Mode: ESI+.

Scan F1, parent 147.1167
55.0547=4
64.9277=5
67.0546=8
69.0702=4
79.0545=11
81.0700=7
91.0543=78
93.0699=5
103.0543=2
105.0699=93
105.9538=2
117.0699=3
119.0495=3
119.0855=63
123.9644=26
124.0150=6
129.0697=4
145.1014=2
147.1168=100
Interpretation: Ion formula C11H15+; adduct and structure open. (p = 1.00). tR 7.6 min.
Fragment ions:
  67.0546: C5H7+ (loss of C6H8)
  79.0545: C6H7+ (loss of C5H8)
  81.0700: C6H9+ (loss of C5H6)
  91.0543: C7H7+ (loss of C4H8)
  93.0699: C7H9+ (loss of C4H6)
  105.0699: C8H9+ (loss of C3H6)
  119.0855: C9H11+ (loss of C2H4)

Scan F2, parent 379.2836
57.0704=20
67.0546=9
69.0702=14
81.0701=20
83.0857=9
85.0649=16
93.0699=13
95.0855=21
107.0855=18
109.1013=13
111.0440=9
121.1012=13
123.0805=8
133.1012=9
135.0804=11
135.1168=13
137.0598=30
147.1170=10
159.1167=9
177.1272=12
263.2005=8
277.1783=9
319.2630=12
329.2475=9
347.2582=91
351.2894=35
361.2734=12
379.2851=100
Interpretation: Ion formula C23H39O4+; adduct and structure open. (p = 0.99). tR 7.4 min.
Fragment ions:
  57.0704: C4H9+
  67.0546: C5H7+
  69.0702: C5H9+
  81.0701: C6H9+
  83.0857: C6H11+
  85.0649: C5H9O+
  93.0699: C7H9+
  95.0855: C7H11+
  107.0855: C8H11+
  109.1013: C8H13+
  111.0440: C6H7O2+
  123.0805: C8H11O+
  135.0804: C9H11O+
  137.0598: C8H9O2+
  177.1272: C12H17O+
  263.2005: C17H27O2+
  319.2630: C21H35O2+ (loss of C2H4O2)
  329.2475: C22H33O2+ (loss of CH6O2)
  347.2582: C22H35O3+ (loss of CH4O)
  351.2894: C22H39O3+ (loss of CO)
  361.2734: C23H37O3+ (loss of H2O)
  379.2851: C23H39O4+ precursor

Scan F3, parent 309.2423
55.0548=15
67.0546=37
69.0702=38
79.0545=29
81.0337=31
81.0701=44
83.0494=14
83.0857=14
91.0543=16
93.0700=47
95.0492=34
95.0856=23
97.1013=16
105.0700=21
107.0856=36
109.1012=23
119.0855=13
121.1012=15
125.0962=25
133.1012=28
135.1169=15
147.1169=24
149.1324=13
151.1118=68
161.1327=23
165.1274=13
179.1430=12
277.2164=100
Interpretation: Ion formula C19H33O3+; adduct and structure open. Likely class: Fatty Acyls. (p = 1.00). tR 7.6 min.
Fragment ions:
  55.0548: C4H7+
  67.0546: C5H7+
  69.0702: C5H9+
  79.0545: C6H7+
  81.0337: C5H5O+
  81.0701: C6H9+
  83.0494: C5H7O+
  83.0857: C6H11+
  91.0543: C7H7+
  93.0700: C7H9+
  95.0492: C6H7O+
  95.0856: C7H11+
  97.1013: C7H13+
  105.0700: C8H9+
  107.0856: C8H11+
  109.1012: C8H13+
  119.0855: C9H11+
  125.0962: C8H13O+
  149.1324: C11H17+
  151.1118: C10H15O+
  161.1327: C12H17+
  165.1274: C11H17O+
  179.1430: C12H19O+
  277.2164: C18H29O2+ (loss of CH4O)

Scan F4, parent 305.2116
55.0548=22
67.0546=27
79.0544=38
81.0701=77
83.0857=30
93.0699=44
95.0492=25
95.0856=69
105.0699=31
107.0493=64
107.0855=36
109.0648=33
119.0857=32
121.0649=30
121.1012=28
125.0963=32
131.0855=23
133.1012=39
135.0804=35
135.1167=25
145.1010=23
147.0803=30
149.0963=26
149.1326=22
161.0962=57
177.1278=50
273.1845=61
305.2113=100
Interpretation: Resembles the [M+H-H2O]+ spectrum of FA 18:3;O2 (m/z 293.2111); the precursor differs by +C. That gives C19H29O3+. The formula is firmer than the structure. tR 7.6 min.
Fragment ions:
  55.0548: C4H7+
  67.0546: C5H7+
  79.0544: C6H7+
  81.0701: C6H9+
  83.0857: C6H11+
  93.0699: C7H9+
  95.0492: C6H7O+
  95.0856: C7H11+
  105.0699: C8H9+
  107.0493: C7H7O+
  107.0855: C8H11+
  109.0648: C7H9O+
  119.0857: C9H11+
  121.0649: C8H9O+
  125.0963: C8H13O+
  135.0804: C9H11O+
  147.0803: C10H11O+
  149.0963: C10H13O+
  161.0962: C11H13O+
  177.1278: C12H17O+
  305.2113: C19H29O3+ precursor

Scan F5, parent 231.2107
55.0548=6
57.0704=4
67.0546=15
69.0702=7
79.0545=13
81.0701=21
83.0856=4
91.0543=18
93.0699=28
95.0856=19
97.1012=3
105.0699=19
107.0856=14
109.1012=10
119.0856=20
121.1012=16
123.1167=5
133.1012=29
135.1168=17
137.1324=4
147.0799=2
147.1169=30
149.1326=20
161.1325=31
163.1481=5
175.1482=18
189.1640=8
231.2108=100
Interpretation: Ion formula C17H27+; adduct and structure open. (p = 1.00). tR 7.6 min.
Fragment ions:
  55.0548: C4H7+
  57.0704: C4H9+
  67.0546: C5H7+
  69.0702: C5H9+
  79.0545: C6H7+
  81.0701: C6H9+
  83.0856: C6H11+
  91.0543: C7H7+
  93.0699: C7H9+
  95.0856: C7H11+
  97.1012: C7H13+
  105.0699: C8H9+
  107.0856: C8H11+
  109.1012: C8H13+
  119.0856: C9H11+
  123.1167: C9H15+
  137.1324: C10H17+ (loss of C7H10)
  149.1326: C11H17+ (loss of C6H10)
  161.1325: C12H17+ (loss of C5H10)
  163.1481: C12H19+ (loss of C5H8)
  175.1482: C13H19+ (loss of C4H8)
  189.1640: C14H21+ (loss of C3H6)
  231.2108: C17H27+ precursor

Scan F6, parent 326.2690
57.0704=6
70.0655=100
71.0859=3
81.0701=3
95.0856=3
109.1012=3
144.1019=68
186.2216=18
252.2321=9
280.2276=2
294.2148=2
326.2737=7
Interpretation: Ion formula C19H36NO3+; adduct and structure open. (p = 0.99). tR 7.5 min.
Ranked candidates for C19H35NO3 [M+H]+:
  ethyl 1-dodecanoylpyrrolidine-2-carboxylate, CCCCCCCCCCCC(=O)N1CCCC1C(=O)OCC (0.07)
  1-tetradecanoylpyrrolidine-2-carboxylic acid, CCCCCCCCCCCCCC(=O)N1CCCC1C(=O)O (0.04)
  something else (0.89)
Fragment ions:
  57.0704: C4H9+
  70.0655: C4H8N+
  144.1019: C7H14NO2+
  186.2216: C12H28N+
  252.2321: C16H30NO+ (loss of C3H6O2)

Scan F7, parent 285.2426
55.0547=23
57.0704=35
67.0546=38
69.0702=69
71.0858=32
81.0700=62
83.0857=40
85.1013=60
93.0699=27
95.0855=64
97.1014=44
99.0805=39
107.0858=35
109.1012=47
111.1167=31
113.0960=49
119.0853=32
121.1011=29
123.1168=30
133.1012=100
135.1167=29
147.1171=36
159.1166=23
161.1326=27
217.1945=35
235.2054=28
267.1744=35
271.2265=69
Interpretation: C17H33O3+; most likely C17H32O3 as [M+H]+. No structure assigned. (p = 0.88). tR 7.5 min.
Ranked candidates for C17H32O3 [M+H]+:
  methyl 12-oxohexadecanoate, CCCCC(=O)CCCCCCCCCCC(=O)OC (0.10)
  methyl 11-oxohexadecanoate, CCCCCC(=O)CCCCCCCCCC(=O)OC (0.03)
  something else (0.87)
Fragment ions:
  55.0547: C4H7+
  57.0704: C4H9+
  67.0546: C5H7+
  69.0702: C5H9+
  71.0858: C5H11+
  81.0700: C6H9+
  83.0857: C6H11+
  85.1013: C6H13+
  93.0699: C7H9+
  95.0855: C7H11+
  97.1014: C7H13+
  99.0805: C6H11O+
  107.0858: C8H11+
  109.1012: C8H13+
  111.1167: C8H15+
  113.0960: C7H13O+
  119.0853: C9H11+
  123.1168: C9H15+
  217.1945: C16H25+ (loss of CH8O3)
  235.2054: C16H27O+ (loss of CH6O2)
  271.2265: C16H31O3+ (loss of CH2)

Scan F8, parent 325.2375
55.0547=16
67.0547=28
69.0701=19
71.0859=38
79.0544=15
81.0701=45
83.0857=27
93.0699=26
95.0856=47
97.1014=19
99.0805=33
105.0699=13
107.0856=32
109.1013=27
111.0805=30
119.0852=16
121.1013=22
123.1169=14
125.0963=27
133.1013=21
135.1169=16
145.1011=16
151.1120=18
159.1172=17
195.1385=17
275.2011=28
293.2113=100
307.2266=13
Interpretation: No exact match. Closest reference: FA 18:3;O ([M+H]+ 295.2268), shifted by +30.0106 (+CH2O). So [M+H]+ of C19H32O4. The link is tentative. tR 7.4 min.
Fragment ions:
  55.0547: C4H7+
  67.0547: C5H7+
  69.0701: C5H9+
  71.0859: C5H11+
  79.0544: C6H7+
  81.0701: C6H9+
  83.0857: C6H11+
  93.0699: C7H9+
  95.0856: C7H11+
  97.1014: C7H13+
  99.0805: C6H11O+
  105.0699: C8H9+
  107.0856: C8H11+
  109.1013: C8H13+
  111.0805: C7H11O+
  119.0852: C9H11+
  123.1169: C9H15+
  125.0963: C8H13O+
  151.1120: C10H15O+
  195.1385: C12H19O2+
  307.2266: C19H31O3+ (loss of H2O)

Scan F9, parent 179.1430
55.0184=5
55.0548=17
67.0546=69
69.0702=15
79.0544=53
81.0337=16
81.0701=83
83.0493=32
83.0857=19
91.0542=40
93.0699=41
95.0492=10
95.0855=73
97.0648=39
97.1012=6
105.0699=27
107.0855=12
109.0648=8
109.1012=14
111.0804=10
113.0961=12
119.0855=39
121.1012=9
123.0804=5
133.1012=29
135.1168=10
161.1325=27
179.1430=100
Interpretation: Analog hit: FA 18:2 | [M+H-H2O]+ | delta -84.0939 | -C6H12. Ion formula C12H19O+. tR 7.5 min.
Fragment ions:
  55.0184: C3H3O+
  55.0548: C4H7+
  67.0546: C5H7+
  69.0702: C5H9+
  79.0544: C6H7+
  81.0701: C6H9+ (loss of C6H10O)
  83.0493: C5H7O+ (loss of C7H12)
  83.0857: C6H11+ (loss of C6H8O)
  91.0542: C7H7+ (loss of C5H12O)
  93.0699: C7H9+ (loss of C5H10O)
  95.0492: C6H7O+ (loss of C6H12)
  95.0855: C7H11+ (loss of C5H8O)
  97.0648: C6H9O+ (loss of C6H10)
  97.1012: C7H13+ (loss of C5H6O)
  105.0699: C8H9+ (loss of C4H10O)
  107.0855: C8H11+ (loss of C4H8O)
  109.0648: C7H9O+ (loss of C5H10)
  109.1012: C8H13+ (loss of C4H6O)
  111.0804: C7H11O+ (loss of C5H8)
  119.0855: C9H11+ (loss of C3H8O)
  123.0804: C8H11O+ (loss of C4H8)
  161.1325: C12H17+ (loss of H2O)
  179.1430: C12H19O+ precursor

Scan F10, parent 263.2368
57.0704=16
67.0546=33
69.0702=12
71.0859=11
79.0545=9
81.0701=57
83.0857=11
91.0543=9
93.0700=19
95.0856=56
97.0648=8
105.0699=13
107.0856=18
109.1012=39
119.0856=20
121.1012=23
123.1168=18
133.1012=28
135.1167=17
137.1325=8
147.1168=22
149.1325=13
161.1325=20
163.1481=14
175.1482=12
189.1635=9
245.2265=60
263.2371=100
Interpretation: Ion formula C18H31O+; adduct and structure open. Likely class: Fatty Acyls. (p = 1.00). tR 7.6 min.
Fragment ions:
  57.0704: C4H9+
  67.0546: C5H7+
  69.0702: C5H9+
  71.0859: C5H11+
  79.0545: C6H7+
  81.0701: C6H9+
  83.0857: C6H11+
  91.0543: C7H7+
  93.0700: C7H9+
  95.0856: C7H11+
  97.0648: C6H9O+
  105.0699: C8H9+
  107.0856: C8H11+
  109.1012: C8H13+
  119.0856: C9H11+
  123.1168: C9H15+
  137.1325: C10H17+
  149.1325: C11H17+
  161.1325: C12H17+
  163.1481: C12H19+
  175.1482: C13H19+ (loss of C5H12O)
  189.1635: C14H21+ (loss of C4H10O)
  245.2265: C18H29+ (loss of H2O)
  263.2371: C18H31O+ precursor

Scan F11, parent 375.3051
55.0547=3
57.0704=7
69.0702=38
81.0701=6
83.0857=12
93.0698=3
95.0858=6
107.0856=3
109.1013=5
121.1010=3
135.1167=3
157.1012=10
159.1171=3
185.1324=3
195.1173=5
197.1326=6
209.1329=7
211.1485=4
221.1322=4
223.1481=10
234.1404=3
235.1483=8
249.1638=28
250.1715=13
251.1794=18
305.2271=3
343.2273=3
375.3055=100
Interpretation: Ion formula C28H39+; adduct and structure open. (p = 1.00). tR 7.7 min.
Fragment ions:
  55.0547: C4H7+
  57.0704: C4H9+
  69.0702: C5H9+
  81.0701: C6H9+
  83.0857: C6H11+
  93.0698: C7H9+
  95.0858: C7H11+
  107.0856: C8H11+
  109.1013: C8H13+
  157.1012: C12H13+
  185.1324: C14H17+
  195.1173: C15H15+
  197.1326: C15H17+
  209.1329: C16H17+
  211.1485: C16H19+
  221.1322: C17H17+
  223.1481: C17H19+
  235.1483: C18H19+
  249.1638: C19H21+
  250.1715: C19H22+•
  251.1794: C19H23+
  305.2271: C23H29+ (loss of C5H10)
  375.3055: C28H39+ precursor

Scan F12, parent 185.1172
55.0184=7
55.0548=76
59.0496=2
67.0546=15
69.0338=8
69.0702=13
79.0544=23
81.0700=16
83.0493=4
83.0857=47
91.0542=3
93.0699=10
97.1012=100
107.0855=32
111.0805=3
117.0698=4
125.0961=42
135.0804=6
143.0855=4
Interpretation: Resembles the [M+H-H2O]+ spectrum of Azelaic acid (O=C(O)CCCCCCCC(=O)O, m/z 171.1016); the precursor differs by +CH2. That gives C10H17O3+. Probably one more CH2 (methylated form or homolog); the site is not known. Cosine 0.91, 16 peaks. tR 7.6 min.
Fragment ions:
  55.0184: C3H3O+
  55.0548: C4H7+
  59.0496: C3H7O+
  67.0546: C5H7+
  69.0338: C4H5O+
  69.0702: C5H9+
  79.0544: C6H7+
  81.0700: C6H9+
  83.0493: C5H7O+
  83.0857: C6H11+
  91.0542: C7H7+ (loss of C3H10O3)
  93.0699: C7H9+ (loss of C3H8O3)
  97.1012: C7H13+ (loss of C3H4O3)
  107.0855: C8H11+ (loss of C2H6O3)
  111.0805: C7H11O+ (loss of C3H6O2)
  125.0961: C8H13O+ (loss of C2H4O2)
  135.0804: C9H11O+ (loss of CH6O2)

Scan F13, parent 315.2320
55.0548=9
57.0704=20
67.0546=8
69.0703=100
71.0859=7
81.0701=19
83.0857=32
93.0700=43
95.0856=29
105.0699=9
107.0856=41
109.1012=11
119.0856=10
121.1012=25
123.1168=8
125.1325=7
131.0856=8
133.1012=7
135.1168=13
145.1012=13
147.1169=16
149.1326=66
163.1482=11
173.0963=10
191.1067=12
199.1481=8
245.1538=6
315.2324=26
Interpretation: Ion formula C21H31O2+; adduct and structure open. (p = 1.00). tR 7.4 min.
Fragment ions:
  55.0548: C4H7+
  57.0704: C4H9+
  67.0546: C5H7+
  69.0703: C5H9+
  71.0859: C5H11+
  81.0701: C6H9+
  83.0857: C6H11+
  93.0700: C7H9+
  95.0856: C7H11+
  105.0699: C8H9+
  107.0856: C8H11+
  109.1012: C8H13+
  119.0856: C9H11+
  123.1168: C9H15+
  125.1325: C9H17+
  149.1326: C11H17+
  163.1482: C12H19+
  173.0963: C12H13O+
  191.1067: C12H15O2+
  199.1481: C15H19+
  245.1538: C16H21O2+ (loss of C5H10)
  315.2324: C21H31O2+ precursor

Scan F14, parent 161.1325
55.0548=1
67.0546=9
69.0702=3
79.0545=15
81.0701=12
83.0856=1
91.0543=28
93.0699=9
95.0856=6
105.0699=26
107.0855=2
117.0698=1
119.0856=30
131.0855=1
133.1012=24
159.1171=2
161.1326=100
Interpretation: Ion formula C12H17+; adduct and structure open. (p = 0.99). tR 7.5 min.
Fragment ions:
  55.0548: C4H7+
  67.0546: C5H7+ (loss of C7H10)
  69.0702: C5H9+ (loss of C7H8)
  79.0545: C6H7+ (loss of C6H10)
  81.0701: C6H9+ (loss of C6H8)
  91.0543: C7H7+ (loss of C5H10)
  93.0699: C7H9+ (loss of C5H8)
  95.0856: C7H11+ (loss of C5H6)
  105.0699: C8H9+ (loss of C4H8)
  107.0855: C8H11+ (loss of C4H6)
  117.0698: C9H9+ (loss of C3H8)
  119.0856: C9H11+ (loss of C3H6)
  161.1326: C12H17+ precursor

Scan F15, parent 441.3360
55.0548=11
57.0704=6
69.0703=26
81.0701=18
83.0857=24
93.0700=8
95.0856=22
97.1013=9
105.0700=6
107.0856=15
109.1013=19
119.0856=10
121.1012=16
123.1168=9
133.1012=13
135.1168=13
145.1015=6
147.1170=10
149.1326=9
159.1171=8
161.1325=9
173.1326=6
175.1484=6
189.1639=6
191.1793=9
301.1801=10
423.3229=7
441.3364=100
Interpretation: Ion formula C29H45O3+; adduct and structure open. (p = 0.99). tR 7.6 min.
Fragment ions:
  55.0548: C4H7+
  57.0704: C4H9+
  69.0703: C5H9+
  81.0701: C6H9+
  83.0857: C6H11+
  93.0700: C7H9+
  95.0856: C7H11+
  97.1013: C7H13+
  105.0700: C8H9+
  107.0856: C8H11+
  109.1013: C8H13+
  119.0856: C9H11+
  123.1168: C9H15+
  149.1326: C11H17+
  161.1325: C12H17+
  173.1326: C13H17+
  175.1484: C13H19+
  189.1639: C14H21+
  191.1793: C14H23+
  301.1801: C19H25O3+
  441.3364: C29H45O3+ precursor

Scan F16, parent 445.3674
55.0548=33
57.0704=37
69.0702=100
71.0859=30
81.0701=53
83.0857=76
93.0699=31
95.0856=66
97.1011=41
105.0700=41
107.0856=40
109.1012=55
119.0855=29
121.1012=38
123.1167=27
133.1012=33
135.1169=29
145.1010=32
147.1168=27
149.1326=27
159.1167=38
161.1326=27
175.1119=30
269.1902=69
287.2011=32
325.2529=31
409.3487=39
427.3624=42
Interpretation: Level 3: related to the [M+H-H2O]+ ion of cholestan-6-oxo-3,5-diol (LMST01010126), CC(C)CCCC(C)C1CCC2C3CC(=O)C4(O)CC(O)CCC4(C)C3CCC12C, with +C2H4O (+44.0262 Da). Ion formula C29H49O3+. Treat the relationship as a lead only. tR 7.4 min.
Fragment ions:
  55.0548: C4H7+
  57.0704: C4H9+
  69.0702: C5H9+
  71.0859: C5H11+
  81.0701: C6H9+
  83.0857: C6H11+
  93.0699: C7H9+
  95.0856: C7H11+
  97.1011: C7H13+
  105.0700: C8H9+
  107.0856: C8H11+
  109.1012: C8H13+
  119.0855: C9H11+
  123.1167: C9H15+
  149.1326: C11H17+
  161.1326: C12H17+
  175.1119: C12H15O+

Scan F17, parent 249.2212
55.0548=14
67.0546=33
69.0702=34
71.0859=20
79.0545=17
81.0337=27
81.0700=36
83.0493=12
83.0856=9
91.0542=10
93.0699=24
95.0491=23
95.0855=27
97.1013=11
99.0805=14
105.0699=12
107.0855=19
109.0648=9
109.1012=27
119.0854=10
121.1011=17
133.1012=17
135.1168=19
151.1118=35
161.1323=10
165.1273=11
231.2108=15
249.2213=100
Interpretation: Ion formula C17H29O+; adduct and structure open. (p = 1.00). tR 7.5 min.
Fragment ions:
  55.0548: C4H7+
  67.0546: C5H7+
  69.0702: C5H9+
  71.0859: C5H11+
  79.0545: C6H7+
  81.0337: C5H5O+
  81.0700: C6H9+
  83.0493: C5H7O+
  83.0856: C6H11+
  91.0542: C7H7+
  93.0699: C7H9+
  95.0491: C6H7O+
  95.0855: C7H11+
  97.1013: C7H13+
  99.0805: C6H11O+
  105.0699: C8H9+
  107.0855: C8H11+
  109.0648: C7H9O+
  109.1012: C8H13+
  119.0854: C9H11+
  151.1118: C10H15O+ (loss of C7H14)
  161.1323: C12H17+ (loss of C5H12O)
  165.1273: C11H17O+ (loss of C6H12)
  231.2108: C17H27+ (loss of H2O)
  249.2213: C17H29O+ precursor

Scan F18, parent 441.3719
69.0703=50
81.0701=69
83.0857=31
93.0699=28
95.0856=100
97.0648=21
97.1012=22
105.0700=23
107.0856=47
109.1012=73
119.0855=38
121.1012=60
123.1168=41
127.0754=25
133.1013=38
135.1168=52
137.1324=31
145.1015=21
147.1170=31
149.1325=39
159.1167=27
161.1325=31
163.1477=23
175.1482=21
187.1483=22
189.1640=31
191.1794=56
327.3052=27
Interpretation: Ion formula C30H49O2+; adduct and structure open. (p = 1.00). tR 7.6 min.
Ranked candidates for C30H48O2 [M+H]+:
  allobetulone, CC1(C)CCC23CCC4(C)C(CCC5C6(C)CCC(=O)C(C)(C)C6CCC54C)C2C1OC3 (0.08)
  Betulinaldehyde, C=C(C)C1CCC2(C=O)CCC3(C)C(CCC4C5(C)CCC(O)C(C)(C)C5CCC43C)C12 (0.04)
  CC1(C)CCC23CCC4(C)C(CCC5C6(C)C(=O)CCC(C)(C)C6CCC54C)C2C1OC3 (0.04)
  C=C(C=O)C1CCC2(C)CCC3(C)C(CCC4C5(C)CCC(O)C(C)(C)C5CCC43C)C12 (0.03)
  something else (0.81)
Fragment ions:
  69.0703: C5H9+
  81.0701: C6H9+
  83.0857: C6H11+
  93.0699: C7H9+
  95.0856: C7H11+
  97.0648: C6H9O+
  97.1012: C7H13+
  105.0700: C8H9+
  107.0856: C8H11+
  109.1012: C8H13+
  119.0855: C9H11+
  123.1168: C9H15+
  127.0754: C7H11O2+
  137.1324: C10H17+
  149.1325: C11H17+
  161.1325: C12H17+
  163.1477: C12H19+
  175.1482: C13H19+
  187.1483: C14H19+
  189.1640: C14H21+
  191.1794: C14H23+
  327.3052: C24H39+

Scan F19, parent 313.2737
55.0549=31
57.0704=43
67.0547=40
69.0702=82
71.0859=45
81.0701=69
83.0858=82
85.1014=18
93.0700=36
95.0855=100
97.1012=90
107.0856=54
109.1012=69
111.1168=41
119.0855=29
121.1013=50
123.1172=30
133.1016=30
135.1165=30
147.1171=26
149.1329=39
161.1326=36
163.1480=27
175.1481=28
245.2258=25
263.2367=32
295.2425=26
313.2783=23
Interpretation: Ion formula C19H37O3+; adduct and structure open. (p = 1.00). tR 7.5 min.
Fragment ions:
  55.0549: C4H7+
  57.0704: C4H9+
  67.0547: C5H7+
  69.0702: C5H9+
  71.0859: C5H11+
  81.0701: C6H9+
  83.0858: C6H11+
  85.1014: C6H13+
  93.0700: C7H9+
  95.0855: C7H11+
  97.1012: C7H13+
  107.0856: C8H11+
  109.1012: C8H13+
  111.1168: C8H15+
  119.0855: C9H11+
  123.1172: C9H15+
  149.1329: C11H17+
  161.1326: C12H17+
  163.1480: C12H19+
  245.2258: C18H29+ (loss of CH8O3)
  263.2367: C18H31O+ (loss of CH6O2)

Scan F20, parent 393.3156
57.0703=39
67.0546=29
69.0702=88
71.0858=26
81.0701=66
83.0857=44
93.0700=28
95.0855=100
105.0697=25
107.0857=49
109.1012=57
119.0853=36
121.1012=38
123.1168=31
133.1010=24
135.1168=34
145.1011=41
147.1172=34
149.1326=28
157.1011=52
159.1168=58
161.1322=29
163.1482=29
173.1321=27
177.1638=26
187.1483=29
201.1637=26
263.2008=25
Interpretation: Ion formula C28H41O+; adduct and structure open. Another ion of the same compound would help confirm this. (p = 0.94). tR 7.7 min.
Fragment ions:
  57.0703: C4H9+
  67.0546: C5H7+
  69.0702: C5H9+
  71.0858: C5H11+
  81.0701: C6H9+
  83.0857: C6H11+
  93.0700: C7H9+
  95.0855: C7H11+
  105.0697: C8H9+
  107.0857: C8H11+
  109.1012: C8H13+
  119.0853: C9H11+
  123.1168: C9H15+
  149.1326: C11H17+
  157.1011: C12H13+
  161.1322: C12H17+
  163.1482: C12H19+
  173.1321: C13H17+
  177.1638: C13H21+
  187.1483: C14H19+
  201.1637: C15H21+

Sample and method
Source given for the study: environmental samples
MS platform: Q Exactive
Method: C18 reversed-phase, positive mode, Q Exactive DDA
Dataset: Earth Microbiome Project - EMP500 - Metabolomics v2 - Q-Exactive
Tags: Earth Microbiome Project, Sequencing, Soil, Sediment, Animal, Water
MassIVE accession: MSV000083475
